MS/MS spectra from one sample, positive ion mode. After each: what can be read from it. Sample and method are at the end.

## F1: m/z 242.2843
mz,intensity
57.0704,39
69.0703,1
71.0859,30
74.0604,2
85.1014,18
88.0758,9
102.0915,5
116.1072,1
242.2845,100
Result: Composition C16H36N+; not identified further. tR 331 s.

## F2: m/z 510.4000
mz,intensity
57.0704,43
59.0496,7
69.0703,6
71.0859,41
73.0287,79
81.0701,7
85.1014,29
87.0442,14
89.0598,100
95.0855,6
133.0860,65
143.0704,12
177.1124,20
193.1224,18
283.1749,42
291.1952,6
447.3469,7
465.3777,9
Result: Likely formula C26H52O8 ([M+NH4]+, ion C26H56NO8+). tR 340 s.
Ranked candidates for C26H52O8 [M+NH4]+: CCCCCCCCCCCCCC(=O)OCCOCCOCCOCCOCCOCCO (0.35); CCCCCCCCCCCCCOCCOCCOCCOCCOCCOCCC(=O)O (0.06); other (0.59)

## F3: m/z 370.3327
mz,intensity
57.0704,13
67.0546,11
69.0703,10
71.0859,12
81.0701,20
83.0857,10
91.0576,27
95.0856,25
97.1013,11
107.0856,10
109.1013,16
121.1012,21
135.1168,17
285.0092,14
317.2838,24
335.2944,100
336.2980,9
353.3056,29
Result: Likely formula C22H40O3 ([M+NH4]+, ion C22H44NO3+). tR 342 s.

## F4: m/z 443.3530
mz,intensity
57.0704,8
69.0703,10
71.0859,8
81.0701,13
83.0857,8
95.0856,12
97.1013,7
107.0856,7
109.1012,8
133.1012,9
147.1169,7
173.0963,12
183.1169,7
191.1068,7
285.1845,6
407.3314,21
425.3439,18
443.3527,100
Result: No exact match. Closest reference: cholestan-6-oxo-3,5-diol (LMST01010126), CC(C)CCCC(C)C1CCC2C3CC(=O)C4(O)CC(O)CCC4(C)C3CCC12C ([M+H-H2O]+ 401.3414), shifted by +42.0106 (+C2H2O). Ion formula C29H47O3+. The link is tentative. tR 338 s.

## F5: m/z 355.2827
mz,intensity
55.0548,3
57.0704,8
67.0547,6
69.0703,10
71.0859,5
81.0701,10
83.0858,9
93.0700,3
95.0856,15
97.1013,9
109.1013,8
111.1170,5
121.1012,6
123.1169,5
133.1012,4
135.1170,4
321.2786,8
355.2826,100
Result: Likely formula C21H38O4 ([M+H]+, ion C21H39O4+). Likely class: Fatty Acyls. tR 336 s.

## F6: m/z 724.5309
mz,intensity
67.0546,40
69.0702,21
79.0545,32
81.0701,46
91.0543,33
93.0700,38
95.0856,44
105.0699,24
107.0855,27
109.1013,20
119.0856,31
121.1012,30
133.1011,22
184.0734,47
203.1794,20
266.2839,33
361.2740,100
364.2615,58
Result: Composition C41H75NO7P+; not identified further. tR 328 s.

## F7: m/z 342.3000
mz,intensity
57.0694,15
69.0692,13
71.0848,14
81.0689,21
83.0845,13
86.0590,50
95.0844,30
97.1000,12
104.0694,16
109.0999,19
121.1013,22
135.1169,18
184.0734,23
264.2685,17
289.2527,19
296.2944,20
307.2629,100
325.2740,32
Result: Composition C20H40NO3+; not identified further. tR 333 s.

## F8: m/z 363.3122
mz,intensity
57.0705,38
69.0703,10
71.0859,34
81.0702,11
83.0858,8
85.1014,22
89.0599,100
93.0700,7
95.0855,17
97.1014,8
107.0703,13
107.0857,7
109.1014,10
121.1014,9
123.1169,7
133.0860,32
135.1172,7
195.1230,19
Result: Formula C20H42O5, ion [M+H]+. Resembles 3,6,9,12-Tetraoxatetracosan-1-ol (CCCCCCCCCCCCOCCOCCOCCOCCO) but not peak for peak; possibly an isomer. Chain, branch and double-bond positions are not determined. tR 331 s.

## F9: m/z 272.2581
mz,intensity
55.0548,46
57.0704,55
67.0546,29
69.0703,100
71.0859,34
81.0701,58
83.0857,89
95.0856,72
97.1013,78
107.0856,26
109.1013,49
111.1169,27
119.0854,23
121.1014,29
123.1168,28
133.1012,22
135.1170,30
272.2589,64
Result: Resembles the [M+H]+ spectrum of FA 16:1 (m/z 255.2319); the precursor differs by +H3N. Ion formula C16H34NO2+. Probably ammonia added, most simply the ammonium adduct of the same compound; the site is not known. The link is tentative. tR 328 s.

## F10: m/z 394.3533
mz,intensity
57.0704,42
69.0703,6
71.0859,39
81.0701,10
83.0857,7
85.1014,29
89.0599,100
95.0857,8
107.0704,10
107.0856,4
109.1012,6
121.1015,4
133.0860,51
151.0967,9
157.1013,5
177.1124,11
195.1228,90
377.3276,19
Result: Likely formula C21H44O5 ([M+NH4]+, ion C21H48NO5+). Likely class: Organooxygen compounds. tR 332 s.
Ranked candidates for C21H44O5 [M+NH4]+: 2-[2-[2-(2-tridecoxyethoxy)ethoxy]ethoxy]ethanol, CCCCCCCCCCCCCOCCOCCOCCOCCO (0.30); 2-[2-[2-[2-(11-methyldodecoxy)ethoxy]ethoxy]ethoxy]ethanol, CC(C)CCCCCCCCCCOCCOCCOCCOCCO (0.05); other (0.65)

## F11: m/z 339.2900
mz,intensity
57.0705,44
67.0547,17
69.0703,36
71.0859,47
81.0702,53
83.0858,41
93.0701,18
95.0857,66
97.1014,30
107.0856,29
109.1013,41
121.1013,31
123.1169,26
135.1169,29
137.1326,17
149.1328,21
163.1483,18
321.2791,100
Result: Composition C21H39O3+; not identified further. May be an in-source fragment. tR 333 s.

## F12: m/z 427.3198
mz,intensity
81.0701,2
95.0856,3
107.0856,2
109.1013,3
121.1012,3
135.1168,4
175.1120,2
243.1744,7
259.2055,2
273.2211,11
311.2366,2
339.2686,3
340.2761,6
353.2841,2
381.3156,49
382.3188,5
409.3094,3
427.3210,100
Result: Composition C28H43O3+; not identified further. tR 339 s.

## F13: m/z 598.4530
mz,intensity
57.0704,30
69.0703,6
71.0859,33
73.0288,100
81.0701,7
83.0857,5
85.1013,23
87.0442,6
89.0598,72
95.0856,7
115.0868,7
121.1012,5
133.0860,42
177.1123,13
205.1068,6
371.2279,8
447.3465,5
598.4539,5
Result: Likely formula C30H60O10 ([M+NH4]+, ion C30H64NO10+). tR 339 s.
Ranked candidates for C30H60O10 [M+NH4]+: CCCCCCCCCCCCCOCCOCCOCCOCCOCCOCCOCCOCCOC=O (in silico) (0.18); CCCCCCCCCCCCCOCCOCCOCCOCCOCCOCCOCCOCCC(=O)O (0.04); other (0.78)

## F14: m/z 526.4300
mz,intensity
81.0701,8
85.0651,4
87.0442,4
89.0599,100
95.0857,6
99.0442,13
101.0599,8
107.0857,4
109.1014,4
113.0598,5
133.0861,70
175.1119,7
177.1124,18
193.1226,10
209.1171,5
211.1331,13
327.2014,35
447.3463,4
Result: Likely formula C27H56O8 ([M+NH4]+, ion C27H60NO8+). tR 334 s.
Ranked candidates for C27H56O8 [M+NH4]+: CCCCCCCCCCCCCOCCOCCOCCOCCOCCOCCOCCO (0.19); CCCCCCCCCCCC(C)OCCOCCOCCOCCOCCOCCOCCO (in silico) (0.10); other (0.71)

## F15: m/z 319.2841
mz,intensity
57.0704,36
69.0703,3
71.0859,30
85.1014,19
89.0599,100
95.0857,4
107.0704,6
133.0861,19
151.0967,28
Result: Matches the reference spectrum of Triethylene Glycol Monododecyl Ether. Formula C18H38O4, ion [M+H]+, structure CCCCCCCCCCCCOCCOCCOCCO. Chain, branch and double-bond positions are not determined. tR 331 s.

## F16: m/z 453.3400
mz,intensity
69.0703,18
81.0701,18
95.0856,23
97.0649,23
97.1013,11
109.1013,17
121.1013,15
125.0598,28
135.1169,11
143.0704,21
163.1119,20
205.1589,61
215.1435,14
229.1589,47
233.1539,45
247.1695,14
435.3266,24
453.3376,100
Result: Composition C30H45O3+; not identified further. tR 337 s.

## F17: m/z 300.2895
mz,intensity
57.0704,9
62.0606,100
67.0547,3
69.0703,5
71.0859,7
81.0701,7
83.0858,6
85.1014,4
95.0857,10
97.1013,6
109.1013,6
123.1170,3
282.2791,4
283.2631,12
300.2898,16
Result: [M+H]+ of Palmitoylethanolamide (C18H37NO2); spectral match. CCCCCCCCCCCCCCCC(=O)NCCO In shorthand, NAE 16:0. Chain isomers are possible. tR 333 s.

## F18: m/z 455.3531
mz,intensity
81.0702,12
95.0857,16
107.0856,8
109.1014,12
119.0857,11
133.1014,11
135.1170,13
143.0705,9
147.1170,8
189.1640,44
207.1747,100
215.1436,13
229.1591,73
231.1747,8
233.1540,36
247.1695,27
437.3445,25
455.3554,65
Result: Composition C30H47O3+; not identified further. tR 335 s.

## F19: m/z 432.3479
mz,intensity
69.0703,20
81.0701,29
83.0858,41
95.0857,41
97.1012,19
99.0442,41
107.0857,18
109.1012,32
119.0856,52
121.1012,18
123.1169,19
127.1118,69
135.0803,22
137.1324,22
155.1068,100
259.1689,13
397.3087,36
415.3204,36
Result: Tentative composition C27H46NO3+. This ion alone may not settle the call. tR 339 s.

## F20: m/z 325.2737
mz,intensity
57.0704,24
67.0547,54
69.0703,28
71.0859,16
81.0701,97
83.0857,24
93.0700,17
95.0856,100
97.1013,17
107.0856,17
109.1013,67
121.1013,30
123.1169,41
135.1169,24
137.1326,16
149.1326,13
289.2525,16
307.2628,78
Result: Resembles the [M+H-H2O]+ spectrum of 8-hydroxy-8-(3-octyloxiran-2-yl)octanoic acid (CCCCCCCCC1OC1C(O)CCCCCCC(=O)O, m/z 297.2424); the precursor differs by +C2H4. Ion formula C20H37O3+. Reads as C2H4 more (chain two carbons longer, or two methyls). The scaffold is a hypothesis. tR 332 s.

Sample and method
Organism: Homo sapiens
MS platform: Q Exactive
Preparation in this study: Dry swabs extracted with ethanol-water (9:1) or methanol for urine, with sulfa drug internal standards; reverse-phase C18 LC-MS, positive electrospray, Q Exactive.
Clinical group: healthy
Extract: ethanol-water (9:1)
Material: arm skin
Method: C18 positive ESI, Q Exactive
Dataset: Amerindians UrbanizationGradient
MassIVE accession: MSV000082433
